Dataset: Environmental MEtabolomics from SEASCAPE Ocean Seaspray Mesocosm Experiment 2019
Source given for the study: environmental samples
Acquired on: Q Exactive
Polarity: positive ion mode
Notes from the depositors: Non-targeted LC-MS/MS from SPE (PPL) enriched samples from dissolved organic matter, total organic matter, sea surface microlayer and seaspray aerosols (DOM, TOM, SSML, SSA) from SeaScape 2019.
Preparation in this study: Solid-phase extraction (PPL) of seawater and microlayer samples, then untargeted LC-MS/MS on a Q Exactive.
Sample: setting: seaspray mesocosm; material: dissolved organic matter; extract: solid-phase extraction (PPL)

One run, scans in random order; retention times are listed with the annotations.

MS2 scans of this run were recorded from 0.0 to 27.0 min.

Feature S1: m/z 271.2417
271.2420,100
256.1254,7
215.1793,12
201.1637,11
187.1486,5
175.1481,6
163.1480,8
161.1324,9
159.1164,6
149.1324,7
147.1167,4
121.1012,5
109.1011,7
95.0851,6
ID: Composition C20H31+; not identified further. Confidence 1.00. It comes off at 20.6 min.
Assigned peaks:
- 271.2420 = C20H31+ (precursor)
- 215.1793 = C16H23+ loss of C4H8
- 201.1637 = C15H21+ loss of C5H10
- 187.1486 = C14H19+ loss of C6H12
- 175.1481 = C13H19+ loss of C7H12
- 163.1480 = C12H19+
- 161.1324 = C12H17+
- 159.1164 = C12H15+
- 149.1324 = C11H17+
- 147.1167 = C11H15+
- 121.1012 = C9H13+
- 109.1011 = C8H13+
- 95.0851 = C7H11+

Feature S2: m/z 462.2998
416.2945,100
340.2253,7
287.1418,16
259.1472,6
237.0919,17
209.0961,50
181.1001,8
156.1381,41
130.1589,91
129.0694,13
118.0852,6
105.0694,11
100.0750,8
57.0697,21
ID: Best ion formula, uncertain: C30H40NO3+. Confidence 0.81. It comes off at 20.5 min.
Assigned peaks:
- 416.2945 = C29H38NO+ loss of CH2O2
- 340.2253 = C22H30NO2+
- 287.1418 = C21H19O+
- 259.1472 = C20H19+
- 209.0961 = C15H13O+
- 181.1001 = C14H13+
- 156.1381 = C9H18NO+
- 130.1589 = C8H20N+
- 129.0694 = C10H9+
- 118.0852 = C5H12NO2+
- 105.0694 = C8H9+
- 100.0750 = C5H10NO+
- 57.0697 = C4H9+

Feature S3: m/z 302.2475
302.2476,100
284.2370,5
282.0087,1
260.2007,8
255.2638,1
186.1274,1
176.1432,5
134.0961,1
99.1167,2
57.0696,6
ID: Composition C20H32NO+; not identified further. Confidence 0.99. It comes off at 21.9 min.
Assigned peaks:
- 302.2476 = C20H32NO+ (precursor)
- 284.2370 = C20H30N+ loss of H2O
- 260.2007 = C17H26NO+ loss of C3H6
- 186.1274 = C13H16N+
- 176.1432 = C12H18N+
- 134.0961 = C9H12N+
- 99.1167 = C7H15+
- 57.0696 = C4H9+

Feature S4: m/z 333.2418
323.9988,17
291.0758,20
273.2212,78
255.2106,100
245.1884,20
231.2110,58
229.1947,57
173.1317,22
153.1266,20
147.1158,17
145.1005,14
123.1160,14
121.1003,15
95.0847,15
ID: Composition C21H33O3+; not identified further. Confidence 0.99. It comes off at 20.5 min.
Assigned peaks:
- 273.2212 = C19H29O+ loss of C2H4O2
- 255.2106 = C19H27+ loss of C2H6O3
- 231.2110 = C17H27+
- 229.1947 = C17H25+
- 173.1317 = C13H17+
- 153.1266 = C10H17O+
- 147.1158 = C11H15+
- 145.1005 = C11H13+
- 123.1160 = C9H15+
- 121.1003 = C9H13+
- 95.0847 = C7H11+
Chance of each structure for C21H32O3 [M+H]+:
- COC(=O)C1(C)CCCC2(C)C1CCC13CC(C)(CCC12)CC3=O, p=0.21
- COC(=O)C1(C)CCCC2(C)C3CCC(C)(C(C)=O)C=C3CCC12, p=0.11
- COC(=O)C1(C)CCCC2(C)C3CC(=O)C4(C)CCC3(CCC12)C4, p=0.05
- C=C1C2CCC3(CCC4C(C)(C(=O)OC)CCCC4(C)C3C2)C1O, p=0.05
- COC(=O)C1(C)CCCC2(C)C3CCC4CC3(C=C4CO)CCC12, p=0.05
- not listed, p=0.53

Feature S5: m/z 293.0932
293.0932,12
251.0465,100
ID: C15H18O4P+; most likely C15H17O4P as [M+H]+. No structure assigned. Likely class: Organic phosphoric acids and derivatives. Confidence 0.99. It comes off at 21.0 min.
Assigned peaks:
- 293.0932 = C15H18O4P+ (precursor)
- 251.0465 = C12H12O4P+ loss of C3H6
Chance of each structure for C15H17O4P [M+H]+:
- Isopropyl diphenyl phosphate, CC(C)OP(=O)(Oc1ccccc1)Oc1ccccc1, p=0.22
- not listed, p=0.78

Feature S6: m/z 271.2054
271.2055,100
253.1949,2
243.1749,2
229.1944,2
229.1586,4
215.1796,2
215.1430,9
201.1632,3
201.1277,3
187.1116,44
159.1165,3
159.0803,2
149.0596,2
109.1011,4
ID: Composition C19H27O+; not identified further. Confidence 1.00. It comes off at 20.0 min.
Assigned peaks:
- 271.2055 = C19H27O+ (precursor)
- 253.1949 = C19H25+ loss of H2O
- 229.1944 = C17H25+ loss of C2H2O
- 229.1586 = C16H21O+ loss of C3H6
- 215.1796 = C16H23+ loss of C3H4O
- 215.1430 = C15H19O+ loss of C4H8
- 201.1632 = C15H21+ loss of C4H6O
- 201.1277 = C14H17O+ loss of C5H10
- 187.1116 = C13H15O+ loss of C6H12
- 159.1165 = C12H15+
- 109.1011 = C8H13+

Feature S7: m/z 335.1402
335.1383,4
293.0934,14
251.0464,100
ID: C18H24O4P+; most likely C18H23O4P as [M+H]+. No structure assigned. Confidence 0.98. It comes off at 21.0 min.
Assigned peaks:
- 335.1383 = C18H24O4P+ (precursor)
- 293.0934 = C15H18O4P+ loss of C3H6
- 251.0464 = C12H12O4P+ loss of C6H12
Chance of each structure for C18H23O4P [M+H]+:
- bis(2-propan-2-ylphenyl) hydrogen phosphate, CC(C)c1ccccc1OP(=O)(O)Oc1ccccc1C(C)C, p=0.06
- bis(4-propan-2-ylphenyl) hydrogen phosphate, CC(C)c1ccc(OP(=O)(O)Oc2ccc(C(C)C)cc2)cc1, p=0.06
- bis(3-propan-2-ylphenyl) hydrogen phosphate, CC(C)c1cccc(OP(=O)(O)Oc2cccc(C(C)C)c2)c1, p=0.06
- not listed, p=0.82

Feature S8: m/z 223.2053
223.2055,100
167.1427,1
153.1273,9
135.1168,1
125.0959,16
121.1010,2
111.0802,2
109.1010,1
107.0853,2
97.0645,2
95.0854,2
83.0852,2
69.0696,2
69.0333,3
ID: Composition C15H27O+; not identified further. Confidence 1.00. It comes off at 19.8 min.
Assigned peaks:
- 223.2055 = C15H27O+ (precursor)
- 167.1427 = C11H19O+ loss of C4H8
- 153.1273 = C10H17O+ loss of C5H10
- 135.1168 = C10H15+ loss of C5H12O
- 125.0959 = C8H13O+ loss of C7H14
- 121.1010 = C9H13+
- 111.0802 = C7H11O+
- 109.1010 = C8H13+
- 107.0853 = C8H11+
- 97.0645 = C6H9O+
- 95.0854 = C7H11+
- 83.0852 = C6H11+
- 69.0696 = C5H9+
- 69.0333 = C4H5O+

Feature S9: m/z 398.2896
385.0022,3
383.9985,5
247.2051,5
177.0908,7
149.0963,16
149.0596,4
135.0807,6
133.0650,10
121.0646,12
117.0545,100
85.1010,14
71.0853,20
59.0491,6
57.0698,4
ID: C22H40NO5+; most likely C22H36O5 as [M+NH4]+. No structure assigned. Confidence 0.95. It comes off at 20.5 min.
Assigned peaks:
- 247.2051 = C17H27O+
- 177.0908 = C11H13O2+
- 149.0963 = C10H13O+
- 135.0807 = C9H11O+
- 133.0650 = C9H9O+
- 121.0646 = C8H9O+
- 117.0545 = C5H9O3+
- 85.1010 = C6H13+
- 71.0853 = C5H11+
- 59.0491 = C3H7O+
- 57.0698 = C4H9+

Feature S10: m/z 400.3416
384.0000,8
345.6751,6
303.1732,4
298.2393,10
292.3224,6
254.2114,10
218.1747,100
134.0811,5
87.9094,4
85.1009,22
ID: Composition C23H46NO4+; not identified further. Confidence 1.00. It comes off at 21.4 min.
Assigned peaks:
- 254.2114 = C15H28NO2+
- 218.1747 = C11H24NO3+
- 134.0811 = C5H12NO3+
- 85.1009 = C6H13+

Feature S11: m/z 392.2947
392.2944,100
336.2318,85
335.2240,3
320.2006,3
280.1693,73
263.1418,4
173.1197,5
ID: C27H38NO+; most likely C27H37NO as [M+H]+. No structure assigned. Confidence 0.81. It comes off at 21.7 min.
Assigned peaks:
- 392.2944 = C27H38NO+ (precursor)
- 336.2318 = C23H30NO+ loss of C4H8
- 280.1693 = C19H22NO+
- 263.1418 = C19H19O+

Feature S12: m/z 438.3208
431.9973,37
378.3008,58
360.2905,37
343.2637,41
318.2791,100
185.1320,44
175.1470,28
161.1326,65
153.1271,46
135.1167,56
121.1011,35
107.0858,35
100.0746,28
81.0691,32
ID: Composition C25H44NO5+; not identified further. Confidence 0.99. It comes off at 19.8 min.
Assigned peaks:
- 318.2791 = C21H36NO+
- 185.1320 = C14H17+
- 175.1470 = C13H19+
- 161.1326 = C12H17+
- 153.1271 = C10H17O+
- 135.1167 = C10H15+
- 121.1011 = C9H13+
- 107.0858 = C8H11+
- 100.0746 = C5H10NO+
- 81.0691 = C6H9+

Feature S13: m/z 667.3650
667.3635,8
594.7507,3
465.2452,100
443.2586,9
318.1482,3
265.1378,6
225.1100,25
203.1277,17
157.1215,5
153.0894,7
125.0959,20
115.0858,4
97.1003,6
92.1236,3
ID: C33H56NaO12+; most likely C33H56O12 as [M+Na]+. No structure assigned. Confidence 0.97. It comes off at 20.4 min.
Assigned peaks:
- 667.3635 = C33H56NaO12+ (precursor)
- 465.2452 = C23H38NaO8+
- 225.1100 = C10H18NaO4+
- 203.1277 = C10H19O4+
- 157.1215 = C9H17O2+
- 125.0959 = C8H13O+
- 97.1003 = C7H13+
Chance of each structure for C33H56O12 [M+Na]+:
- COC(=O)CCCCCCCC(=O)OCC(COC(=O)CCCCCCCC(=O)OC)OC(=O)CCCCCCCC(=O)OC (in silico), p=0.20
- not listed, p=0.80

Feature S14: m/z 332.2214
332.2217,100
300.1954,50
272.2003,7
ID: Composition C20H30NO3+; not identified further. Confidence 1.00. It comes off at 20.8 min.
Assigned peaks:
- 332.2217 = C20H30NO3+ (precursor)
- 300.1954 = C19H26NO2+ loss of CH4O
- 272.2003 = C18H26NO+ loss of C2H4O2

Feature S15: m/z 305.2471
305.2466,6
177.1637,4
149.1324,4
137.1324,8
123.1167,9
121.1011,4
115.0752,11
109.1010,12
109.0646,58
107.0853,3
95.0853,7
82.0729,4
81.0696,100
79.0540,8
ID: Composition C20H33O2+; not identified further. Confidence 1.00. It comes off at 19.8 min.
Assigned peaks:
- 305.2466 = C20H33O2+ (precursor)
- 177.1637 = C13H21+
- 137.1324 = C10H17+
- 123.1167 = C9H15+
- 115.0752 = C6H11O2+
- 109.1010 = C8H13+
- 109.0646 = C7H9O+
- 95.0853 = C7H11+
- 81.0696 = C6H9+
- 79.0540 = C6H7+

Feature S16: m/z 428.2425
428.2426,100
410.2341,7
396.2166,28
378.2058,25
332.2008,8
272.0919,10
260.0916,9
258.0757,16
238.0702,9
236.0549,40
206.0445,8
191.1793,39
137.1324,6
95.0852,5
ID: Composition C25H34NO5+; not identified further. Confidence 0.99. It comes off at 19.9 min.
Assigned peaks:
- 428.2426 = C25H34NO5+ (precursor)
- 396.2166 = C24H30NO4+ loss of CH4O
- 378.2058 = C24H28NO3+ loss of CH6O2
- 332.2008 = C23H26NO+ loss of C2H8O4
- 272.0919 = C15H14NO4+
- 260.0916 = C14H14NO4+
- 258.0757 = C14H12NO4+
- 238.0702 = C11H12NO5+
- 236.0549 = C11H10NO5+
- 206.0445 = C10H8NO4+
- 191.1793 = C14H23+
- 137.1324 = C10H17+
- 95.0852 = C7H11+

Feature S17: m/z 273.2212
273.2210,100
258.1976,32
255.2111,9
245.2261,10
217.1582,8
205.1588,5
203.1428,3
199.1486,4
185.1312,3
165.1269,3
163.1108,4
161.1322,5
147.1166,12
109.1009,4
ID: Composition C19H29O+; not identified further. Confidence 1.00. It comes off at 20.7 min.
Assigned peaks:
- 273.2210 = C19H29O+ (precursor)
- 258.1976 = C18H26O+•
- 255.2111 = C19H27+ loss of H2O
- 245.2261 = C18H29+ loss of CO
- 217.1582 = C15H21O+ loss of C4H8
- 205.1588 = C14H21O+ loss of C5H8
- 203.1428 = C14H19O+ loss of C5H10
- 199.1486 = C15H19+ loss of C4H10O
- 185.1312 = C14H17+ loss of C5H12O
- 165.1269 = C11H17O+
- 163.1108 = C11H15O+
- 161.1322 = C12H17+
- 147.1166 = C11H15+
- 109.1009 = C8H13+

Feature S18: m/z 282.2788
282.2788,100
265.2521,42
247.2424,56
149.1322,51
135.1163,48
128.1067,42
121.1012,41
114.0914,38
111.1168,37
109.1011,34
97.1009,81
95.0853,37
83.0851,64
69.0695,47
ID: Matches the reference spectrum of FA 18:1 amide: C18H35NO, ion [M+H]+. It comes off at 20.7 min.
Assigned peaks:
- 282.2788 = C18H36NO+ (precursor)
- 265.2521 = C18H33O+ loss of NH3
- 247.2424 = C18H31+ loss of H2O + NH3
- 149.1322 = C11H17+
- 135.1163 = C10H15+
- 128.1067 = C7H14NO+
- 121.1012 = C9H13+
- 114.0914 = C6H12NO+
- 111.1168 = C8H15+
- 109.1011 = C8H13+
- 97.1009 = C7H13+
- 95.0853 = C7H11+
- 83.0851 = C6H11+
- 69.0695 = C5H9+
